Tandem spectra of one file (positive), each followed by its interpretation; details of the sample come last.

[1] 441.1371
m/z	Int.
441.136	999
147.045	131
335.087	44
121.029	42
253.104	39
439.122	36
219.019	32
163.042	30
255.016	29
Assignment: Ion C18H26NaO11+, likely [M+Na]+ of C18H26O11; structure open. Likely class: Fatty Acyls. Another ion of the same compound would help confirm this. (p = 0.92). RT 2.3 min.
Peak assignments: 441.136 = C18H26NaO11+ precursor | 253.104 = C11H18NaO5+ (loss of C7H8O6) | 147.045 = C9H7O2+ | 121.029 = C7H5O2+

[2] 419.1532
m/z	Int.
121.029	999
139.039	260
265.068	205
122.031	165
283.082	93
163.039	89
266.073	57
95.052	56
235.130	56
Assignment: Ion C18H27O11+, likely [M+H]+ of C18H26O11; structure open. Likely class: Fatty Acyls. (p = 0.98). RT 2.3 min.
Peak assignments: 283.082 = C13H15O7+ (loss of C5H12O4) | 163.039 = C9H7O3+ | 139.039 = C7H7O3+ | 121.029 = C7H5O2+
Candidates for C18H26O11 [M+H]+, with the chance of each: CC(O)(COC1OC(COC(=O)c2ccc(O)cc2)C(O)C(O)C1O)C(O)CO 0.21 | other 0.79

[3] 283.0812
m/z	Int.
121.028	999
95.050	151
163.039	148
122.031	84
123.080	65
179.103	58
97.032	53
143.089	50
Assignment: The ion is C13H15O7+. (p = 0.98). RT 2.7 min.
Peak assignments: 163.039 = C9H7O3+ (loss of C4H8O4) | 123.080 = C8H11O+ (loss of C5H4O6) | 121.028 = C7H5O2+ (loss of C6H10O5)

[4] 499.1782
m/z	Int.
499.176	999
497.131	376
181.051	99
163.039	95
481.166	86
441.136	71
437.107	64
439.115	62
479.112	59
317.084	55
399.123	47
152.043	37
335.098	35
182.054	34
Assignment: Not annotated. RT 2.8 min.

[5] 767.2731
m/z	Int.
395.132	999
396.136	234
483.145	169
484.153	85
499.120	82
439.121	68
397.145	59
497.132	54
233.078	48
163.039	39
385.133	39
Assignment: The ion is C34H48NaO18+. Likely class: Organooxygen compounds. (p = 0.98). RT 2.9 min.
Peak assignments: 499.120 = C23H24NaO11+ | 497.132 = C15H29O18+ | 483.145 = C20H28NaO12+ | 439.121 = C18H24NaO11+ | 397.145 = C26H21O4+ | 233.078 = C11H14NaO4+

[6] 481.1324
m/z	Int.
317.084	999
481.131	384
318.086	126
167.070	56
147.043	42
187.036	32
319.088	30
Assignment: Ion C20H26NaO12+, likely [M+Na]+ of C20H26O12; structure open. (p = 0.97). RT 3.0 min.
Peak assignments: 481.131 = C20H26NaO12+ precursor | 317.084 = C11H18NaO9+ (loss of C9H8O3) | 167.070 = C9H11O3+ | 147.043 = C9H7O2+

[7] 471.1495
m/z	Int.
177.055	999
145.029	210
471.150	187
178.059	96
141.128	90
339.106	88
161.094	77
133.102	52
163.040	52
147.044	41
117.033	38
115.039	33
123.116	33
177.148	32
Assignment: The ion is C21H27O12+. (p = 1.00). RT 3.0 min.
Peak assignments: 471.150 = C21H27O12+ precursor | 339.106 = C16H19O8+ (loss of C5H8O4) | 177.055 = C10H9O3+ | 163.040 = C9H7O3+ | 147.044 = C9H7O2+ | 145.029 = C9H5O2+ | 133.102 = C10H13+

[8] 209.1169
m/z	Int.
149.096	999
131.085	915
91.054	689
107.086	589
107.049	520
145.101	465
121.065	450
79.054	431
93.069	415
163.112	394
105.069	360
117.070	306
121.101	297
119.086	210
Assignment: The ion is C12H17O3+. (p = 1.00). RT 3.2 min.
Peak assignments: 163.112 = C11H15O+ (loss of CH2O2) | 149.096 = C10H13O+ (loss of C2H4O2) | 145.101 = C11H13+ (loss of CH2O2 + H2O) | 131.085 = C10H11+ (loss of C2H6O3) | 121.101 = C9H13+ (loss of C3H4O3) | 121.065 = C8H9O+ (loss of C4H8O2) | 119.086 = C9H11+ (loss of C3H6O3) | 117.070 = C9H9+ (loss of C3H8O3) | 107.086 = C8H11+ (loss of C4H6O3) | 107.049 = C7H7O+ (loss of C5H10O2) | 93.069 = C7H9+ (loss of C5H8O3) | 91.054 = C7H7+ (loss of C5H10O3) | 79.054 = C6H7+ (loss of C6H10O3)

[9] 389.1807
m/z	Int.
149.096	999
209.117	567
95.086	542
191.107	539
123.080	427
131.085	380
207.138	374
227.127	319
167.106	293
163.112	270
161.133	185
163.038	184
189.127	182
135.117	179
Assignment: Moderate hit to 12:4+3O fatty acyl hexoside, O=C(O)CC1CCC(=O)C1CC=CCCOC1OC(CO)C(O)C(O)C1O; C18H28O9 as [M+H]+. The formula is firmer than the structure. Compound class: Lipids and lipid-like molecules > Fatty Acyls. RT 3.2 min.
Peak assignments: 227.127 = C12H19O4+ (loss of C6H10O5) | 209.117 = C12H17O3+ (loss of C6H12O6) | 191.107 = C12H15O2+ (loss of C6H14O7) | 167.106 = C10H15O2+ | 163.112 = C11H15O+ | 149.096 = C10H13O+ | 135.117 = C10H15+ | 131.085 = C10H11+

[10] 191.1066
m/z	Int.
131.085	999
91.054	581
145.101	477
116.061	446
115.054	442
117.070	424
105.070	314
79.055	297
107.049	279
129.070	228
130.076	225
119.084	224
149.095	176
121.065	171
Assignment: The ion is C12H15O2+. (p = 1.00) May be an in-source fragment of scan 9. RT 3.2 min.
Peak assignments: 149.095 = C10H13O+ (loss of C2H2O) | 145.101 = C11H13+ (loss of CH2O2) | 131.085 = C10H11+ (loss of C2H4O2) | 129.070 = C10H9+ (loss of C2H6O2) | 121.065 = C8H9O+ (loss of C4H6O) | 117.070 = C9H9+ (loss of C3H6O2) | 116.061 = C9H8+• | 115.054 = C9H7+ (loss of C3H8O2) | 107.049 = C7H7O+ (loss of C5H8O) | 105.070 = C8H9+ (loss of C4H6O2) | 91.054 = C7H7+ (loss of C5H8O2) | 79.055 = C6H7+ (loss of C6H8O2)

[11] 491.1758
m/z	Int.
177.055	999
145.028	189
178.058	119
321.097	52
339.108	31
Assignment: Ion C21H31O13+, likely [M+H]+ of C21H30O13; structure open. (p = 0.99). RT 3.3 min.
Peak assignments: 177.055 = C10H9O3+ | 145.028 = C9H5O2+
Candidates for C21H30O13 [M+H]+, with the chance of each: COc1cc(C=CC(=O)OCC2OC(OCC(O)C(O)C(O)CO)C(O)C(O)C2O)ccc1O (in silico) 0.20 | other 0.80

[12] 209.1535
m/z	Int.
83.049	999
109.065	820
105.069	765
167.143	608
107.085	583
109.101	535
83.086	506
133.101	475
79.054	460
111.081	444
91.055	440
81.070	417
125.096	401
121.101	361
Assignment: The ion is C13H21O2+. (p = 1.00). RT 3.3 min.
Peak assignments: 167.143 = C11H19O+ (loss of C2H2O) | 133.101 = C10H13+ (loss of C3H8O2) | 125.096 = C8H13O+ (loss of C5H8O) | 121.101 = C9H13+ (loss of C4H8O2) | 111.081 = C7H11O+ (loss of C6H10O) | 109.101 = C8H13+ (loss of C5H8O2) | 109.065 = C7H9O+ (loss of C6H12O) | 107.085 = C8H11+ (loss of C5H10O2) | 105.069 = C8H9+ (loss of C5H12O2) | 91.055 = C7H7+ (loss of C6H14O2) | 83.086 = C6H11+ (loss of C7H10O2) | 83.049 = C5H7O+ (loss of C8H14O) | 81.070 = C6H9+ (loss of C7H12O2) | 79.054 = C6H7+ (loss of C7H14O2)

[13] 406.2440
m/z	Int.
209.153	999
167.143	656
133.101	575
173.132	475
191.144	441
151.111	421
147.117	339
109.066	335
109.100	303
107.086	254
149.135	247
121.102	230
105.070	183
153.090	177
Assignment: Ion C19H36NO8+, likely [M+NH4]+ of C19H32O8; structure open. Likely class: Prenol lipids. (p = 0.95). RT 3.3 min.
Peak assignments: 209.153 = C13H21O2+ (loss of C6H15NO6) | 173.132 = C13H17+ | 167.143 = C11H19O+ | 153.090 = C9H13O2+ | 147.117 = C11H15+ | 133.101 = C10H13+ | 121.102 = C9H13+ | 109.100 = C8H13+ | 107.086 = C8H11+ | 105.070 = C8H9+

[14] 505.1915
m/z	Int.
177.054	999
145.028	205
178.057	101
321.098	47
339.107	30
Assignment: Ion C22H33O13+, likely [M+H]+ of C22H32O13; structure open. (p = 0.99). RT 3.4 min.
Peak assignments: 177.054 = C10H9O3+ | 145.028 = C9H5O2+
Candidates for C22H32O13 [M+H]+, with the chance of each: COc1cc(C=CC(=O)OCC2OC(OCC(O)C(O)C(O)C(C)O)C(O)C(O)C2O)ccc1O (in silico) 0.20 | other 0.80

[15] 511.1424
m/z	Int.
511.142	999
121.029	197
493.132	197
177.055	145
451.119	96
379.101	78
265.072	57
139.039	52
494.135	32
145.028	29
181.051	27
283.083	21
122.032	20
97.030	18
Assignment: The ion is C21H28NaO13+. (p = 0.98). RT 3.4 min.
Peak assignments: 511.142 = C21H28NaO13+ precursor | 493.132 = C21H26NaO12+ (loss of H2O) | 451.119 = C19H24NaO11+ (loss of C2H4O2) | 379.101 = C18H19O9+ (loss of C3H9NaO4) | 177.055 = C10H9O3+ | 145.028 = C9H5O2+ | 139.039 = C7H7O3+ | 121.029 = C7H5O2+

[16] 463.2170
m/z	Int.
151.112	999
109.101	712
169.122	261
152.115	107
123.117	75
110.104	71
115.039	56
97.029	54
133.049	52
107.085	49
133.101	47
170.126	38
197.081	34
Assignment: The ion is C21H35O11+. (p = 0.99). RT 3.4 min.
Peak assignments: 169.122 = C10H17O2+ | 151.112 = C10H15O+ | 133.101 = C10H13+ | 133.049 = C5H9O4+ | 123.117 = C9H15+ | 115.039 = C5H7O3+ | 109.101 = C8H13+ | 107.085 = C8H11+ | 97.029 = C5H5O2+

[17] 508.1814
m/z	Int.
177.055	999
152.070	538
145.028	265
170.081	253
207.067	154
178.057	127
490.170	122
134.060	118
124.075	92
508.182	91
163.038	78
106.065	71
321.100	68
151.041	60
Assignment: Ion C24H30NO11+, likely [M+H]+ of C24H29NO11; structure open. (p = 0.95). RT 3.5 min.
Peak assignments: 508.182 = C24H30NO11+ precursor | 490.170 = C24H28NO10+ (loss of H2O) | 207.067 = C14H9NO+• | 177.055 = C10H9O3+ | 170.081 = C8H12NO3+ | 163.038 = C9H7O3+ | 152.070 = C8H10NO2+ | 145.028 = C9H5O2+ | 134.060 = C8H8NO+ | 124.075 = C7H10NO+ | 106.065 = C7H8N+
Candidates for C24H29NO11 [M+H]+, with the chance of each: COc1cc(C=CC(=O)OCC2OC(OCc3cnc(C)c(O)c3CO)C(O)C(O)C2O)ccc1O (in silico) 0.17 | other 0.83

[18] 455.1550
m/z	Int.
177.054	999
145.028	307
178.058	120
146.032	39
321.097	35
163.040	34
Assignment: Ion C21H27O11+, likely [M+H]+ of C21H26O11; structure open. (p = 0.90). RT 3.6 min.
Peak assignments: 177.054 = C10H9O3+ | 145.028 = C9H5O2+
Candidates for C21H26O11 [M+H]+, with the chance of each: COc1cc(C=CC(=O)OCC2OC(OC3COC(=O)C3C)C(O)C(O)C2O)ccc1O (in silico) 0.14 | COC(=O)CCC(CC(O)C(=O)OC)(OC(=O)C=Cc1ccc(O)c(OC)c1)C(=O)OC 0.03 | other 0.83

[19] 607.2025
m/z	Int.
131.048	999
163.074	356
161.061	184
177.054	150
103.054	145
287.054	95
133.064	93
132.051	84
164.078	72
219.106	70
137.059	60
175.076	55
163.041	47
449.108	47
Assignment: The ion is C29H35O14+. (p = 1.00). RT 3.6 min.
Peak assignments: 449.108 = C21H21O11+ (loss of C8H14O3) | 287.054 = C15H11O6+ | 177.054 = C10H9O3+ | 175.076 = C11H11O2+ | 163.074 = C10H11O2+ | 137.059 = C8H9O2+ | 133.064 = C9H9O+ | 131.048 = C9H7O+ | 103.054 = C8H7+

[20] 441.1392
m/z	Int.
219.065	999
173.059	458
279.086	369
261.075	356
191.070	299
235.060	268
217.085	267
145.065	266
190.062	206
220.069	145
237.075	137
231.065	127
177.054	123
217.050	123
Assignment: The ion is C20H25O11+. (p = 1.00). RT 3.8 min.
Peak assignments: 279.086 = C14H15O6+ (loss of C6H10O5) | 261.075 = C14H13O5+ (loss of C6H12O6) | 237.075 = C12H13O5+ | 235.060 = C12H11O5+ | 231.065 = C13H11O4+ | 219.065 = C12H11O4+ | 217.085 = C13H13O3+ | 217.050 = C12H9O4+ | 191.070 = C11H11O3+ | 190.062 = C11H10O3+• | 177.054 = C10H9O3+ | 173.059 = C11H9O2+ | 145.065 = C10H9O+

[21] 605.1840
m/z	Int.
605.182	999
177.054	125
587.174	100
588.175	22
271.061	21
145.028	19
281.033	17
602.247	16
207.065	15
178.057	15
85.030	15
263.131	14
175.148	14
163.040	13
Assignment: The ion is C27H34NaO14+. (p = 0.96). RT 3.8 min.
Peak assignments: 605.182 = C27H34NaO14+ precursor | 587.174 = C27H32NaO13+ (loss of H2O) | 207.065 = C11H11O4+ | 177.054 = C10H9O3+ | 175.148 = C13H19+ | 163.040 = C9H7O3+ | 145.028 = C9H5O2+

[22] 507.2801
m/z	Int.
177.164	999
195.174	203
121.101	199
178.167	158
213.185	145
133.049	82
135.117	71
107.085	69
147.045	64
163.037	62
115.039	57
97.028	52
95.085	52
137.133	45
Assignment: The ion is C24H43O11+. (p = 1.00). RT 3.9 min.
Peak assignments: 213.185 = C13H25O2+ | 195.174 = C13H23O+ | 177.164 = C13H21+ | 147.045 = C9H7O2+ | 137.133 = C10H17+ | 135.117 = C10H15+ | 133.049 = C5H9O4+ | 121.101 = C9H13+ | 115.039 = C5H7O3+ | 107.085 = C8H11+ | 97.028 = C5H5O2+ | 95.085 = C7H11+

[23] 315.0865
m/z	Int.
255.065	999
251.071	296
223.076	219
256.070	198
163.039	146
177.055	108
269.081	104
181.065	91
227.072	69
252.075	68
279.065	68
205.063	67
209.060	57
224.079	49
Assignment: Ion C17H15O6+, likely [M+H]+ of C17H14O6; structure open. (p = 0.90). RT 4.0 min.
Peak assignments: 279.065 = C17H11O4+ (loss of 2 H2O) | 269.081 = C16H13O4+ (loss of CH2O2) | 255.065 = C15H11O4+ (loss of C2H4O2) | 223.076 = C15H11O2+ (loss of C2H4O4) | 209.060 = C14H9O2+ (loss of C3H6O4) | 181.065 = C13H9O+ (loss of C4H6O5) | 177.055 = C10H9O3+ (loss of C7H6O3) | 163.039 = C9H7O3+ (loss of C8H8O3)
Candidates for C17H14O6 [M+H]+, with the chance of each: salvianolic acid F, O=C(O)C=Cc1ccc(O)c(O)c1C=Cc1ccc(O)c(O)c1 0.11 | O=C1CC2c3cc(O)c(O)cc3C(c3ccc(O)c(O)c3)C2O1 0.09 | O=C1OC(c2ccc(O)c(O)c2)CC1=Cc1ccc(O)c(O)c1 0.04 | other 0.76

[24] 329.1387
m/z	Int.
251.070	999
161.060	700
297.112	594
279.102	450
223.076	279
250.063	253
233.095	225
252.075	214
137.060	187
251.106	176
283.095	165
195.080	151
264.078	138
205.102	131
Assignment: The ion is C19H21O5+. (p = 1.00). RT 4.2 min.
Peak assignments: 297.112 = C18H17O4+ (loss of CH4O) | 283.095 = C17H15O4+ (loss of C2H6O) | 279.102 = C18H15O3+ (loss of CH6O2) | 264.078 = C17H12O3+• | 251.106 = C17H15O2+ (loss of C2H6O3) | 251.070 = C16H11O3+ (loss of C3H10O2) | 250.063 = C16H10O3+• | 233.095 = C17H13O+ (loss of C2H8O4) | 223.076 = C15H11O2+ (loss of C4H10O3) | 205.102 = C16H13+ (loss of C3H8O5) | 195.080 = C14H11O+ (loss of C5H10O4) | 161.060 = C10H9O2+ (loss of C9H12O3) | 137.060 = C8H9O2+ (loss of C11H12O3)

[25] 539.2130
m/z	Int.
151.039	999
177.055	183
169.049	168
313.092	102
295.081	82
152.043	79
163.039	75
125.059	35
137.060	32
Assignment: The ion is C26H35O12+. (p = 0.97). RT 4.2 min.
Peak assignments: 313.092 = C14H17O8+ | 295.081 = C14H15O7+ | 177.055 = C10H9O3+ | 169.049 = C8H9O4+ | 163.039 = C9H7O3+ | 151.039 = C8H7O3+

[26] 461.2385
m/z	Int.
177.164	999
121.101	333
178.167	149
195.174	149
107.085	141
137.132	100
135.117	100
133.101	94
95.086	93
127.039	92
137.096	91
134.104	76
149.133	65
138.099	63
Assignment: The ion is C22H37O10+. (p = 0.98). RT 4.2 min.
Peak assignments: 195.174 = C13H23O+ | 177.164 = C13H21+ | 149.133 = C11H17+ | 137.132 = C10H17+ | 137.096 = C9H13O+ | 135.117 = C10H15+ | 133.101 = C10H13+ | 127.039 = C6H7O3+ | 121.101 = C9H13+ | 107.085 = C8H11+ | 95.086 = C7H11+

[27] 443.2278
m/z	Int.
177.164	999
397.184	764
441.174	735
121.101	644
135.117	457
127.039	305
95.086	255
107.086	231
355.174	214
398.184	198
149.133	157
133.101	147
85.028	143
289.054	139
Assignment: The ion is C22H35O9+. Another ion of the same compound would help confirm this. (p = 0.95). RT 4.3 min.
Peak assignments: 397.184 = C20H29O8+ (loss of C2H6O) | 355.174 = C18H27O7+ (loss of C4H8O2) | 289.054 = C11H13O9+ (loss of C11H22) | 177.164 = C13H21+ | 149.133 = C11H17+ | 135.117 = C10H15+ | 133.101 = C10H13+ | 127.039 = C6H7O3+ | 121.101 = C9H13+ | 107.086 = C8H11+ | 95.086 = C7H11+ | 85.028 = C4H5O2+

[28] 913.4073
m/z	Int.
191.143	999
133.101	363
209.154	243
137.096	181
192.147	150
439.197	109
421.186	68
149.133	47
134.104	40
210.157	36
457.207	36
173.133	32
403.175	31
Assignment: The ion is C44H65O20+. (p = 0.92). RT 4.3 min.
Peak assignments: 439.197 = C22H31O9+ | 421.186 = C22H29O8+ | 209.154 = C13H21O2+ | 191.143 = C13H19O+ | 149.133 = C11H17+ | 137.096 = C9H13O+ | 133.101 = C10H13+
Candidates for C22H32O10 [2M+H]+, with the chance of each: CC1=CC(=O)CC(C)(C)C1C=CC(C)OC1OC(COC(=O)CC(=O)O)C(O)C(O)C1O (in silico) 0.19 | other 0.81

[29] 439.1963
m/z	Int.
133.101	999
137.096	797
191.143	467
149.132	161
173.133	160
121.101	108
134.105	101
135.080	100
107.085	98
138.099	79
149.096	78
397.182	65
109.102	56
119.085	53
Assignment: The ion is C22H31O9+. (p = 0.94). RT 4.3 min.
Peak assignments: 191.143 = C13H19O+ | 173.133 = C13H17+ | 149.132 = C11H17+ | 149.096 = C10H13O+ | 137.096 = C9H13O+ | 135.080 = C9H11O+ | 133.101 = C10H13+ | 121.101 = C9H13+ | 119.085 = C9H11+ | 109.102 = C8H13+ | 107.085 = C8H11+

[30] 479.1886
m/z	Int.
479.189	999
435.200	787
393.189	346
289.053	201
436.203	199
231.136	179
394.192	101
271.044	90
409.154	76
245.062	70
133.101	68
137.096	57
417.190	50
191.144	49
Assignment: Ion C22H32NaO10+, likely [M+Na]+ of C22H32O10; structure open. (p = 0.94). RT 4.3 min.
Peak assignments: 479.189 = C22H32NaO10+ precursor | 435.200 = C21H32NaO8+ (loss of CO2) | 393.189 = C19H30NaO7+ (loss of C3H2O3) | 289.053 = C9H14NaO9+ (loss of C13H18O) | 271.044 = C11H11O8+ | 245.062 = C8H14NaO7+ | 231.136 = C13H20NaO2+ | 191.144 = C13H19O+ | 137.096 = C9H13O+ | 133.101 = C10H13+
Candidates for C22H32O10 [M+Na]+, with the chance of each: CC1=CC(=O)CC(C)(C)C1C=CC(C)OC1OC(COC(=O)CC(=O)O)C(O)C(O)C1O (in silico) 0.19 | other 0.81

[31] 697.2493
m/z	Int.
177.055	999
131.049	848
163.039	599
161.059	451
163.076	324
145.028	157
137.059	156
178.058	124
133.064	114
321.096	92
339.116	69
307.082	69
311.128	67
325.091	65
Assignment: The ion is C36H41O14+. (p = 0.99). RT 4.4 min.
Peak assignments: 339.116 = C27H15+ | 325.091 = C15H17O8+ | 321.096 = C16H17O7+ | 311.128 = C19H19O4+ | 307.082 = C15H15O7+ | 177.055 = C10H9O3+ | 163.076 = C10H11O2+ | 163.039 = C9H7O3+ | 161.059 = C10H9O2+ | 145.028 = C9H5O2+ | 137.059 = C8H9O2+ | 133.064 = C9H9O+ | 131.049 = C9H7O+

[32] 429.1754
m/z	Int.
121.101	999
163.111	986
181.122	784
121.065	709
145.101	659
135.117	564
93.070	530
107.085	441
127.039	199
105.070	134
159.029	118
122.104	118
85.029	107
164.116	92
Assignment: Ion C20H29O10+, likely [M+H]+ of C20H28O10; structure open. (p = 0.87). RT 4.4 min.
Peak assignments: 181.122 = C11H17O2+ | 163.111 = C11H15O+ | 159.029 = C6H7O5+ | 145.101 = C11H13+ | 135.117 = C10H15+ | 127.039 = C6H7O3+ | 121.101 = C9H13+ | 121.065 = C8H9O+ | 107.085 = C8H11+ | 105.070 = C8H9+ | 93.070 = C7H9+ | 85.029 = C4H5O2+

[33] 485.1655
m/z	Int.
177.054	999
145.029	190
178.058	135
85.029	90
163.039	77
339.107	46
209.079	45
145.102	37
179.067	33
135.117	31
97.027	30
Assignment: The ion is C22H29O12+. (p = 0.99). RT 4.4 min.
Peak assignments: 339.107 = C16H19O8+ (loss of C6H10O4) | 177.054 = C10H9O3+ | 163.039 = C9H7O3+ | 145.029 = C9H5O2+ | 85.029 = C4H5O2+

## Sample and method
Source given for the study: food metagenome
Mass spectrometer: maXis
Extract: ethanol
Material: food and beverage
Method: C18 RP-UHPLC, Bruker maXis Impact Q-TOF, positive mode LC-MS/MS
Study: Global Foodomics dataset 3500
